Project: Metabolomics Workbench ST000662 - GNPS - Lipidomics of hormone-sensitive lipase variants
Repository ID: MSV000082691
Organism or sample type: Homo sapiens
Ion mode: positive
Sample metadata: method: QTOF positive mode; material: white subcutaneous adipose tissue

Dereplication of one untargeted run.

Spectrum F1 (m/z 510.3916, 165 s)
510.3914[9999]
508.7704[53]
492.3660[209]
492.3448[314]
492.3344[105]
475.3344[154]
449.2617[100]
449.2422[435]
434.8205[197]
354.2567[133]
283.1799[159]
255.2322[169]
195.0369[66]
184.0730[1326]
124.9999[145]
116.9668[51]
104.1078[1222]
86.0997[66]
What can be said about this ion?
Likely formula C26H56NO6P ([M+H]+, ion C26H57NO6P+). Class: Glycerophospholipids.
Peaks:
- 510.3914: precursor
- 255.2322: C16H31O2+
- 184.0730: C5H15NO4P+
- 124.9999: C2H6O4P+
- 104.1078: C5H14NO+

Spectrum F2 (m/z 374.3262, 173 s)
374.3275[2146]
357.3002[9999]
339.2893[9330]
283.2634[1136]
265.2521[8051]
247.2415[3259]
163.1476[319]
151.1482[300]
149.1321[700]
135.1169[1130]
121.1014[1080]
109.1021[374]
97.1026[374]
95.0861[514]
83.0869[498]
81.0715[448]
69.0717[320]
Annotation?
[M+NH4]+ of MG 18:1, C21H40O4.
Peaks:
- 374.3275: precursor
- 357.3002: C21H41O4+ (NH3 lost)
- 339.2893: C21H39O3+ (H2O + NH3 lost)
- 283.2634: C18H35O2+ (C3H9NO2 lost)
- 265.2521: C18H33O+
- 247.2415: C18H31+
- 149.1321: C11H17+
- 135.1169: C10H15+
- 121.1014: C9H13+
- 95.0861: C7H11+

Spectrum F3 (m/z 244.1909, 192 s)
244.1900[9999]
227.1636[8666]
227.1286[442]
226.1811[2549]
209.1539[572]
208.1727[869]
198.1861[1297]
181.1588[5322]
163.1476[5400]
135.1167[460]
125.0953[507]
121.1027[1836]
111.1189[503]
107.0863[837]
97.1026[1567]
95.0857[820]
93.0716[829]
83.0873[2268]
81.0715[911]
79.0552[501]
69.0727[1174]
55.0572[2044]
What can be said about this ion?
Composition C13H26NO3+; not identified further. Class: Fatty Acyls.
Structure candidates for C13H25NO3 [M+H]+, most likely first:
- 13-amino-13-oxotridecanoic acid, NC(=O)CCCCCCCCCCCC(=O)O (in silico) 0.11
- not listed 0.89
Peaks:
- 244.1900: precursor
- 227.1636: C13H23O3+ (NH3 lost)
- 226.1811: C13H24NO2+ (H2O lost)
- 209.1539: C13H21O2+ (H2O + NH3 lost)
- 198.1861: C12H24NO+ (CH2O2 lost)
- 181.1588: C12H21O+ (CH5NO2 lost)
- 163.1476: C12H19+ (CH7NO3 lost)
- 135.1167: C10H15+
- 125.0953: C8H13O+
- 107.0863: C8H11+
- 95.0857: C7H11+
- 79.0552: C6H7+

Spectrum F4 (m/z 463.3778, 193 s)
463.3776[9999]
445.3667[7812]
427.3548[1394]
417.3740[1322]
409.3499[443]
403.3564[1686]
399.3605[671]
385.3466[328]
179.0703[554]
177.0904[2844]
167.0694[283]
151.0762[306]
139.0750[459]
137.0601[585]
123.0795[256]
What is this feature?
Likely formula C29H50O4 ([M+H]+, ion C29H51O4+).
Structure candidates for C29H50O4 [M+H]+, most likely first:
- CC1=C(C)C(=O)C2(CCC(C)(O)CCCC(C)CCCC(C)CCCC(C)C)OC2(C)C1=O 0.12
- Alpha-Tocospiro A, CC(=O)C1(O)C(C)=C(C)C(=O)C12CCC(C)(CCCC(C)CCCC(C)CCCC(C)C)O2 0.11
- CC1=C(CCC(C)(O)CCCC(C)CCCC(C)CCCC(C)C)C(=O)C2(C)OC2(C)C1=O 0.11
- CC(=O)C12OC(C)(CCCC(C)CCCC(C)CCCC(C)C)CCC1(O)C(=O)C(C)=C2C 0.05
- CC1=C2CCC(C)(CCCC(C)CCCC(C)CCCC(C)C)OC23OC3(C)C(C)(O)C1=O 0.03
- not listed 0.58
Peaks:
- 463.3776: precursor
- 445.3667: C29H49O3+ (H2O lost)
- 427.3548: C29H47O2+ (2 H2O lost)
- 417.3740: C28H49O2+ (CH2O2 lost)
- 409.3499: C29H45O+ (3 H2O lost)
- 403.3564: C27H47O2+ (C2H4O2 lost)
- 399.3605: C28H47O+ (CH2O2 + H2O lost)
- 385.3466: C27H45O+ (C2H6O3 lost)
- 179.0703: C10H11O3+
- 177.0904: C11H13O2+
- 139.0750: C8H11O2+
- 137.0601: C8H9O2+

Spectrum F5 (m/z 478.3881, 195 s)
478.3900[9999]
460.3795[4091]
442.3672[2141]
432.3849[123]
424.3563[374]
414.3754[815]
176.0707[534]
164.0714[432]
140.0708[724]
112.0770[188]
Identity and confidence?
Composition C29H52NO4+; not identified further.
Peaks:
- 478.3900: precursor
- 460.3795: C29H50NO3+ (H2O lost)
- 442.3672: C29H48NO2+ (2 H2O lost)
- 424.3563: C29H46NO+ (3 H2O lost)
- 414.3754: C28H48NO+ (CH2O2 + H2O lost)
- 176.0707: C10H10NO2+
- 164.0714: C9H10NO2+
- 140.0708: C7H10NO2+

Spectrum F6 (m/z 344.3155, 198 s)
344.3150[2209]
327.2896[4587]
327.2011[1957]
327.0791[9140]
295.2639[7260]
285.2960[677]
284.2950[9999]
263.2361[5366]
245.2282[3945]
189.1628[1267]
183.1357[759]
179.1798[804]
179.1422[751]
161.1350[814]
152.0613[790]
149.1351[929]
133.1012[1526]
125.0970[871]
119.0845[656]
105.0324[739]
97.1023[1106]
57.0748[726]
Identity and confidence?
Composition C20H42NO3+; not identified further. Class: Fatty Acyls.
Peaks:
- 344.3150: precursor
- 327.2896: C20H39O3+ (NH3 lost)
- 295.2639: C19H35O2+ (CH7NO lost)
- 284.2950: C18H38NO+ (C2H4O2 lost)
- 263.2361: C18H31O+ (C2H11NO2 lost)
- 245.2282: C18H29+ (C2H13NO3 lost)
- 189.1628: C14H21+
- 179.1798: C13H23+
- 179.1422: C12H19O+
- 133.1012: C10H13+
- 125.0970: C8H13O+
- 97.1023: C7H13+

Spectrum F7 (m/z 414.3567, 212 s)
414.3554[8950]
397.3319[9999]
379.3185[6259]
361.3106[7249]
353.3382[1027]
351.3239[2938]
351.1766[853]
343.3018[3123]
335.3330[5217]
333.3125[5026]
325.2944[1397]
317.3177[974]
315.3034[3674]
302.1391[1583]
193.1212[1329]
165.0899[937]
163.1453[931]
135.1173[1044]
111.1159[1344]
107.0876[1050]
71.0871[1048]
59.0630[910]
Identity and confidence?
Composition C24H48NO4+; not identified further.
Peaks:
- 414.3554: precursor
- 397.3319: C24H45O4+ (NH3 lost)
- 379.3185: C24H43O3+ (H2O + NH3 lost)
- 361.3106: C24H41O2+ (2 H2O + NH3 lost)
- 351.3239: C23H43O2+ (CH5NO2 lost)
- 343.3018: C24H39O+ (H9NO3 lost)
- 335.3330: C23H43O+ (CH5NO3 lost)
- 315.3034: C23H39+ (CH9NO4 lost)
- 193.1212: C12H17O2+
- 135.1173: C10H15+
- 111.1159: C8H15+

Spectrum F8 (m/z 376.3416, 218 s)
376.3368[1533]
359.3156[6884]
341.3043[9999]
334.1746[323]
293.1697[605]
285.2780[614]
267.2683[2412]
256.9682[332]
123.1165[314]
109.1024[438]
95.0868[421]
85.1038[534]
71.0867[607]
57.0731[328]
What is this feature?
Likely formula C21H42O4 ([M+NH4]+, ion C21H46NO4+). Class: Glycerolipids.
Peaks:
- 359.3156: C21H43O4+ (NH3 lost)
- 341.3043: C21H41O3+ (H2O + NH3 lost)
- 285.2780: C18H37O2+ (C3H9NO2 lost)
- 267.2683: C18H35O+
- 109.1024: C8H13+
- 95.0868: C7H11+
- 71.0867: C5H11+

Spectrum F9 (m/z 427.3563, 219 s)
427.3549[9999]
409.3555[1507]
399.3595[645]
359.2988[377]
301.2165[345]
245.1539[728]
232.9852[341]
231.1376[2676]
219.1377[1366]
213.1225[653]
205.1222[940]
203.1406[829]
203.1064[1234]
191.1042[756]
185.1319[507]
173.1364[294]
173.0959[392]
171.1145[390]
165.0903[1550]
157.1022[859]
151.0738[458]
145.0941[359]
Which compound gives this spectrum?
Composition C29H47O2+; not identified further.
Structure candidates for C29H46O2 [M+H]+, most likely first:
- CC(C)=CCCC(C)=CCCC(C)CCCC1(C)CCc2c(C)c(O)c(C)c(C)c2O1 0.15
- C=CC(C(C)CCC=C(C)CCCC(C)C)C1(C)CCc2c(C)c(O)c(C)c(C)c2O1 0.05
- not listed 0.80
Peaks:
- 427.3549: precursor
- 301.2165: C20H29O2+
- 245.1539: C16H21O2+
- 231.1376: C15H19O2+
- 219.1377: C14H19O2+
- 205.1222: C13H17O2+
- 203.1064: C13H15O2+
- 185.1319: C14H17+
- 173.0959: C12H13O+
- 165.0903: C10H13O2+
- 157.1022: C12H13+

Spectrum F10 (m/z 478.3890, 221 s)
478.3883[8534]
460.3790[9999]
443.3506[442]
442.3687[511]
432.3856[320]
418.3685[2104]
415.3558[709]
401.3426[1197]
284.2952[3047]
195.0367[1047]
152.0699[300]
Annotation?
Best ion formula, uncertain: C29H52NO4+.
Peaks:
- 478.3883: precursor
- 460.3790: C29H50NO3+ (H2O lost)
- 443.3506: C29H47O3+ (H2O + NH3 lost)
- 442.3687: C29H48NO2+ (2 H2O lost)
- 418.3685: C27H48NO2+ (C2H4O2 lost)
- 415.3558: C28H47O2+ (CH5NO2 lost)
- 401.3426: C27H45O2+ (C2H7NO2 lost)
- 284.2952: C18H38NO+

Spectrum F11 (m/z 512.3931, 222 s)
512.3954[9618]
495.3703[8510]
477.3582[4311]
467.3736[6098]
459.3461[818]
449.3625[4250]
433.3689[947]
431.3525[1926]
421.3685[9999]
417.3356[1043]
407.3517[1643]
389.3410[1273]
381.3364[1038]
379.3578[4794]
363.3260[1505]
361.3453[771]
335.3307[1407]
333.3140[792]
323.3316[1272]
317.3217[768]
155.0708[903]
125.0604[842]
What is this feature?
Likely formula C29H50O6 ([M+NH4]+, ion C29H54NO6+).
Peaks:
- 512.3954: precursor
- 495.3703: C29H51O6+ (NH3 lost)
- 477.3582: C29H49O5+ (H2O + NH3 lost)
- 467.3736: C28H51O5+ (CH3NO lost)
- 459.3461: C29H47O4+ (2 H2O + NH3 lost)
- 449.3625: C28H49O4+ (CH5NO2 lost)
- 433.3689: C28H49O3+ (CH5NO3 lost)
- 431.3525: C28H47O3+ (CH7NO3 lost)
- 421.3685: C27H49O3+ (C2H5NO3 lost)
- 417.3356: C27H45O3+ (C2H9NO3 lost)
- 407.3517: C26H47O3+
- 389.3410: C26H45O2+
- 381.3364: C24H45O3+
- 379.3578: C25H47O2+
- 363.3260: C24H43O2+
- 361.3453: C25H45O+
- 335.3307: C23H43O+
- 333.3140: C23H41O+
- 323.3316: C22H43O+
- 317.3217: C23H41+
- 155.0708: C8H11O3+
- 125.0604: C7H9O2+

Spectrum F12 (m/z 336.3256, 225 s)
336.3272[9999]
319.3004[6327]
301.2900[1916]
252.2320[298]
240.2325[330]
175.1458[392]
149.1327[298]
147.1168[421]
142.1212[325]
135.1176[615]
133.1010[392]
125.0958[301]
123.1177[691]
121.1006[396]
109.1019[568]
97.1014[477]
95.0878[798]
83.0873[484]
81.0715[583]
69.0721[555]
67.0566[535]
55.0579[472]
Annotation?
Composition C22H42NO+; not identified further.
Peaks:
- 336.3272: precursor
- 319.3004: C22H39O+ (NH3 lost)
- 301.2900: C22H37+ (H2O + NH3 lost)
- 252.2320: C16H30NO+ (C6H12 lost)
- 240.2325: C15H30NO+ (C7H12 lost)
- 149.1327: C11H17+
- 147.1168: C11H15+
- 135.1176: C10H15+
- 133.1010: C10H13+
- 125.0958: C8H13O+
- 123.1177: C9H15+
- 121.1006: C9H13+
- 109.1019: C8H13+
- 97.1014: C7H13+

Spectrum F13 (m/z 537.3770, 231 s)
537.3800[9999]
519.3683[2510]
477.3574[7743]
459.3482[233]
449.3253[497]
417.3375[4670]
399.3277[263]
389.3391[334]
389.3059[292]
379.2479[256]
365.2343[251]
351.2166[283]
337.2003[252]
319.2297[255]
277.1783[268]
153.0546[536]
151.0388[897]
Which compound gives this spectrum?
Best ion formula, uncertain: C31H53O7+.
Peaks:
- 537.3800: precursor
- 519.3683: C31H51O6+ (H2O lost)
- 477.3574: C29H49O5+ (C2H4O2 lost)
- 449.3253: C27H45O5+ (C4H8O2 lost)
- 417.3375: C27H45O3+
- 153.0546: C8H9O3+
- 151.0388: C8H7O3+

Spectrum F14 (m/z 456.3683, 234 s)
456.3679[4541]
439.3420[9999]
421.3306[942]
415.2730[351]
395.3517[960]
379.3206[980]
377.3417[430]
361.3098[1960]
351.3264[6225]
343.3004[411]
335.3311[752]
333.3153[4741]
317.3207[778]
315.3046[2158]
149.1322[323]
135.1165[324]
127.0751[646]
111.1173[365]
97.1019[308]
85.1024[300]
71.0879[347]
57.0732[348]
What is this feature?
Likely formula C26H46O5 ([M+NH4]+, ion C26H50NO5+). Class: Fatty Acyls.
Structure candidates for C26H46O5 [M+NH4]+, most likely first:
- CCCCCCCCCCCCCCCCCC=C1CC(CO)(COC(C)=O)OC1=O 0.46
- not listed 0.54
Peaks:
- 456.3679: precursor
- 439.3420: C26H47O5+ (NH3 lost)
- 421.3306: C26H45O4+ (H2O + NH3 lost)
- 395.3517: C25H47O3+ (CH3NO2 lost)
- 379.3206: C24H43O3+ (C2H7NO2 lost)
- 377.3417: C25H45O2+ (CH5NO3 lost)
- 361.3098: C24H41O2+ (C2H9NO3 lost)
- 351.3264: C23H43O2+
- 343.3004: C24H39O+
- 335.3311: C23H43O+
- 333.3153: C23H41O+
- 317.3207: C23H41+
- 315.3046: C23H39+
- 127.0751: C7H11O2+

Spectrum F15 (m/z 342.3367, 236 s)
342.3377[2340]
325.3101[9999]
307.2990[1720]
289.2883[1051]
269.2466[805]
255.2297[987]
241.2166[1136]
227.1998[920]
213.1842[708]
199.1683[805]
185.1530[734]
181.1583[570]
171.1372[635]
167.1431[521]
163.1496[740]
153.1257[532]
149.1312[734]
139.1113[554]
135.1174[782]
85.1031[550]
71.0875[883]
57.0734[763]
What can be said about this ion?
Best ion formula, uncertain: C21H44NO2+.
Structure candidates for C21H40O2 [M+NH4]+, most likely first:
- 10-[(1R,2S)-2-octylcyclopropyl]decanoic acid, CCCCCCCCC1CC1CCCCCCCCCC(=O)O 0.18
- CCCCCCC1CC1CCCCCCCCCCCC(=O)O (in silico) 0.07
- not listed 0.75
Peaks:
- 342.3377: precursor
- 325.3101: C21H41O2+ (NH3 lost)
- 307.2990: C21H39O+ (H2O + NH3 lost)
- 289.2883: C21H37+ (2 H2O + NH3 lost)
- 269.2466: C17H33O2+ (C4H11N lost)
- 241.2166: C15H29O2+
- 227.1998: C14H27O2+
- 213.1842: C13H25O2+
- 199.1683: C12H23O2+
- 185.1530: C11H21O2+
- 181.1583: C12H21O+
- 171.1372: C10H19O2+
- 167.1431: C11H19O+
- 139.1113: C9H15O+
- 135.1174: C10H15+

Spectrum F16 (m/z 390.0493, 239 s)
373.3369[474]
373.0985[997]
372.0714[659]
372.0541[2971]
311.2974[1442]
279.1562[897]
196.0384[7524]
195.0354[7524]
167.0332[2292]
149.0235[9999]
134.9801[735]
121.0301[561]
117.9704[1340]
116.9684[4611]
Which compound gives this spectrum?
Best formula C18H10F3N3O2S as [M+H]+; not identified further.
Peaks:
- 116.9684: C3FNOS+•

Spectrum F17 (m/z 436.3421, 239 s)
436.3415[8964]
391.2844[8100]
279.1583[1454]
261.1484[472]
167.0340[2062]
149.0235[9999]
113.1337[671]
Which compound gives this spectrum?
Likely formula C26H42O4 ([M+NH4]+, ion C26H46NO4+). Class: Benzene and substituted derivatives.
Peaks:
- 436.3415: precursor
- 391.2844: C24H39O4+ (C2H7N lost)
- 279.1583: C16H23O4+
- 167.0340: C8H7O4+
- 149.0235: C8H5O3+
- 113.1337: C8H17+

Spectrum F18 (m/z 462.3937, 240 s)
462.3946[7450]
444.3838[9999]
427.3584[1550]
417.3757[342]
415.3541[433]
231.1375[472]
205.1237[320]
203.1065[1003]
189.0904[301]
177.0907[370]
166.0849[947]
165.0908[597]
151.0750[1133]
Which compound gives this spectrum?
Best ion formula, uncertain: C29H52NO3+.
Peaks:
- 462.3946: precursor
- 444.3838: C29H50NO2+ (H2O lost)
- 427.3584: C29H47O2+ (H2O + NH3 lost)
- 231.1375: C15H19O2+
- 203.1065: C13H15O2+
- 165.0908: C10H13O2+
- 151.0750: C9H11O2+

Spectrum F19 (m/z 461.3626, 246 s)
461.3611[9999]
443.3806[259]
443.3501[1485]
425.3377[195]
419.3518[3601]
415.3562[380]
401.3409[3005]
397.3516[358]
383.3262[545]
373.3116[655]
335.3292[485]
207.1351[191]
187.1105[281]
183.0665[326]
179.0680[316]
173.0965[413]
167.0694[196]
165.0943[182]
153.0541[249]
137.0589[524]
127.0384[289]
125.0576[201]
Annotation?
Composition C29H49O4+; not identified further.
Peaks:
- 461.3611: precursor
- 443.3501: C29H47O3+ (H2O lost)
- 419.3518: C27H47O3+ (C2H2O lost)
- 415.3562: C28H47O2+ (CH2O2 lost)
- 401.3409: C27H45O2+ (C2H4O2 lost)
- 373.3116: C25H41O2+ (C4H8O2 lost)
- 335.3292: C23H43O+
- 183.0665: C9H11O4+
- 173.0965: C12H13O+
- 167.0694: C9H11O3+
- 153.0541: C8H9O3+
- 137.0589: C8H9O2+
- 127.0384: C6H7O3+

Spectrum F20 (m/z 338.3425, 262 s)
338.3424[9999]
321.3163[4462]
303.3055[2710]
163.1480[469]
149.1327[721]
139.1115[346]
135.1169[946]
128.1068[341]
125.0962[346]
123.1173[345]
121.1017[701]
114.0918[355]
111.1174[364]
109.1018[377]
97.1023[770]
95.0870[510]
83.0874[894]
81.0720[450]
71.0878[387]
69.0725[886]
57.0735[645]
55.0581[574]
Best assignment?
Composition C22H44NO+; not identified further. Class: Fatty Acyls.
Peaks:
- 338.3424: precursor
- 321.3163: C22H41O+ (NH3 lost)
- 303.3055: C22H39+ (H2O + NH3 lost)
- 163.1480: C12H19+
- 149.1327: C11H17+
- 139.1115: C9H15O+
- 135.1169: C10H15+
- 128.1068: C7H14NO+
- 125.0962: C8H13O+
- 123.1173: C9H15+
- 121.1017: C9H13+
- 114.0918: C6H12NO+
- 111.1174: C8H15+
- 109.1018: C8H13+
- 97.1023: C7H13+
